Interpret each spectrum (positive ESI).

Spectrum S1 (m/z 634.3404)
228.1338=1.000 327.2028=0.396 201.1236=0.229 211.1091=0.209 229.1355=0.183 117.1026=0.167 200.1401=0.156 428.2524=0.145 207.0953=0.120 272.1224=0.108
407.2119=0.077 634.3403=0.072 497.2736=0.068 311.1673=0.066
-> Likely formula C26H47N7O11 ([M+H]+, ion C26H48N7O11+). Observed at 53 s.
Peaks: 117.1026: C5H13N2O+; 200.1401: C9H18N3O2+; 201.1236: C9H17N2O3+; 228.1338: C10H18N3O3+; 311.1673: C9H23N6O6+; 327.2028: C15H27N4O4+; 428.2524: C21H36N2O7+•; 634.3403: C26H48N7O11+ precursor
Chance of each structure for C26H47N7O11 [M+H]+: CC(C)C(N)C(=O)NC(CCC(N)=O)C(=O)NC(C(=O)NC(C(=O)NC(CO)C(=O)NC(C(=O)O)C(C)O)C(C)O)C(C)C (in silico): 0.17; not listed: 0.83

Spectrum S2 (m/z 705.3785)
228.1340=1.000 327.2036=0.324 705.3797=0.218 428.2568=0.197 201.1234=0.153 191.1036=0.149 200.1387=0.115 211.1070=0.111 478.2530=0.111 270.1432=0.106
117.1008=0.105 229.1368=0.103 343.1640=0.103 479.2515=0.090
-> Likely formula C29H52N8O12 ([M+H]+, ion C29H53N8O12+). Observed at 91 s.
Peaks: 200.1387: C9H18N3O2+; 201.1234: C9H17N2O3+; 211.1070: C10H15N2O3+; 228.1340: C10H18N3O3+; 705.3797: C29H53N8O12+ precursor
Chance of each structure for C29H52N8O12 [M+H]+: CC(NC(=O)C(NC(=O)C(CO)NC(=O)C(NC(=O)C(NC(=O)C(CCC(N)=O)NC(=O)C(N)C(C)C)C(C)C)C(C)O)C(C)O)C(=O)O (in silico): 0.15; not listed: 0.85

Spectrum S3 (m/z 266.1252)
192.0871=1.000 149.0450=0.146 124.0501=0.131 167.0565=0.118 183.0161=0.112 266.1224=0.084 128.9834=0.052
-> Likely formula C11H15N5O3 ([M+H]+, ion C11H16N5O3+). Observed at 117 s.
Peaks: 124.0501: C5H6N3O+; 149.0450: C6H5N4O+; 167.0565: C6H7N4O2+; 192.0871: C8H10N5O+; 266.1224: C11H16N5O3+ precursor

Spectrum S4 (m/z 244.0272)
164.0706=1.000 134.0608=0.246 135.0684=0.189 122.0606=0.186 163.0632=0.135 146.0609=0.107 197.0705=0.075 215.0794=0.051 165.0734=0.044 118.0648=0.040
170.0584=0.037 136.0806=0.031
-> Likely formula C9H9NO5S ([M+H]+, ion C9H10NO5S+). Observed at 122 s.
Peaks: 118.0648: C8H8N+; 122.0606: C7H8NO+; 134.0608: C8H8NO+; 135.0684: C8H9NO+•; 146.0609: C9H8NO+; 163.0632: C9H9NO2+•; 164.0706: C9H10NO2+
Chance of each structure for C9H9NO5S [M+H]+: O=C1CCc2cc(OS(=O)(=O)O)ccc2N1 (in silico): 0.20; not listed: 0.80

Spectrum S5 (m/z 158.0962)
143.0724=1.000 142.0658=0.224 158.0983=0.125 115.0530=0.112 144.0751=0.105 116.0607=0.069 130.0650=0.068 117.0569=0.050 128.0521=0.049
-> Composition C11H12N+; not identified further. Possibly formed in the source. Observed at 176 s.
Peaks: 130.0650: C9H8N+; 142.0658: C10H8N+; 143.0724: C10H9N+•; 158.0983: C11H12N+ precursor

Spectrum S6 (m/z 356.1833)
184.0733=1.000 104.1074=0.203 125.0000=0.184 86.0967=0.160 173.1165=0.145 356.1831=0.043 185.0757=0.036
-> Composition C14H31NO7P+; not identified further. Observed at 202 s.
Peaks: 86.0967: C5H12N+; 104.1074: C5H14NO+; 125.0000: C2H6O4P+; 173.1165: C9H17O3+; 184.0733: C5H15NO4P+; 356.1831: C14H31NO7P+ precursor

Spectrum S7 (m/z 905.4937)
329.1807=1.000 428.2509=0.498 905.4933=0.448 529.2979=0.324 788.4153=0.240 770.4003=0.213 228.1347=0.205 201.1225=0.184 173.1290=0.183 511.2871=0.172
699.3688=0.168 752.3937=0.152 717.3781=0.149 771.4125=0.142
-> Likely formula C38H68N10O15 ([M+H]+, ion C38H69N10O15+). Observed at 202 s.
Peaks: 173.1290: C8H17N2O2+; 201.1225: C9H17N2O3+; 228.1347: C10H18N3O3+; 329.1807: C13H29O9+; 770.4003: C30H58N8O15+•; 905.4933: C38H69N10O15+ precursor
Chance of each structure for C38H68N10O15 [M+H]+: CC(NC(=O)C(NC(=O)C(CO)NC(=O)C(NC(=O)C(NC(=O)C(CCC(N)=O)NC(=O)C(NC(=O)C(N)C(C)O)C(C)C)C(C)C)C(C)O)C(C)O)C(=O)NC(C(=O)O)C(C)C: 0.10; CC(C)CC(NC(=O)C(N)CO)C(=O)NC(CCC(N)=O)C(=O)NC(C(=O)NC(C(=O)NC(CO)C(=O)NC(C(=O)NC(C)C(=O)NC(C(=O)O)C(C)C)C(C)O)C(C)O)C(C)C (in silico): 0.04; not listed: 0.86

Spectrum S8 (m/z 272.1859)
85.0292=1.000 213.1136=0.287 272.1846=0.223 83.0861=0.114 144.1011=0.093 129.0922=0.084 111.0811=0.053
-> Fragments are those of a acylcarnitine. Mass fits CAR 7:1, C14H25NO4, as [M+H]+. The chain is known only by its carbons and double bonds. Observed at 206 s.
Peaks: 83.0861: C6H11+; 85.0292: C4H5O2+; 111.0811: C7H11O+; 144.1011: C7H14NO2+; 272.1846: C14H26NO4+ precursor

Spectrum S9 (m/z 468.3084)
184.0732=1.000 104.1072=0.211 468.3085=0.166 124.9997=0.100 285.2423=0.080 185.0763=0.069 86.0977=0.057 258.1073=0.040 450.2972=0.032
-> [M+H]+ of LPC 14:0, C22H46NO7P (rule-based lipid annotation). The spectrum gives chain length, not branching or attachment site. Observed at 383 s.
Peaks: 104.1072: C5H14NO+; 124.9997: C2H6O4P+; 184.0732: C5H15NO4P+; 285.2423: C17H33O3+; 468.3085: C22H47NO7P+ precursor

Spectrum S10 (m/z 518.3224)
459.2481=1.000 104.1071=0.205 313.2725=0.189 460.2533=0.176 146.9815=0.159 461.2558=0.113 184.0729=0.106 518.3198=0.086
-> [M+Na]+ of LPC 16:0, C24H50NO7P. Observed at 421 s.
Peaks: 104.1071: C5H14NO+; 146.9815: C2H5NaO4P+; 459.2481: C21H41NaO7P+; 518.3198: C24H50NNaO7P+ precursor

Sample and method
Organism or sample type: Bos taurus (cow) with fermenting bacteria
Instrument: maXis
Brand: Oikos
Method: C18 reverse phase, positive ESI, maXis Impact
Material: yogurt
Extract: ethanol-water (19:1)
Study: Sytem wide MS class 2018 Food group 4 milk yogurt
Keywords: yogurt, milk, food, GFOP
Repository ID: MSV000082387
